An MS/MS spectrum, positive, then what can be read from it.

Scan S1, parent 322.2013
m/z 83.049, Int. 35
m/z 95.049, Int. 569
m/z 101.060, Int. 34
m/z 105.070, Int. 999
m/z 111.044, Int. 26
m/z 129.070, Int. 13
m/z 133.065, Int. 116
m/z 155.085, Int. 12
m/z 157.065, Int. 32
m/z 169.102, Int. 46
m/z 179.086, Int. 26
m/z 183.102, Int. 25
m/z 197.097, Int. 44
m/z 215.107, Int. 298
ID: Ion C18H28NO4+, likely [M+NH4]+ of C18H24O4; structure open. Class: Benzene and substituted derivatives. It comes off at 13.7 min.
Peaks:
- 169.102 = C13H13+ loss of C5H15NO4
- 133.065 = C9H9O+ loss of C9H19NO3
- 105.070 = C8H9+
- 95.049 = C6H7O+

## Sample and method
Source: Serratia plymuthica
MS platform: Q-Exactive
Preparation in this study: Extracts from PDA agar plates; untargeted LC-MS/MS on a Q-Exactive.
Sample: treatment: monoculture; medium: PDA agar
Dataset: Fusarium - Serratia Interaction
MassIVE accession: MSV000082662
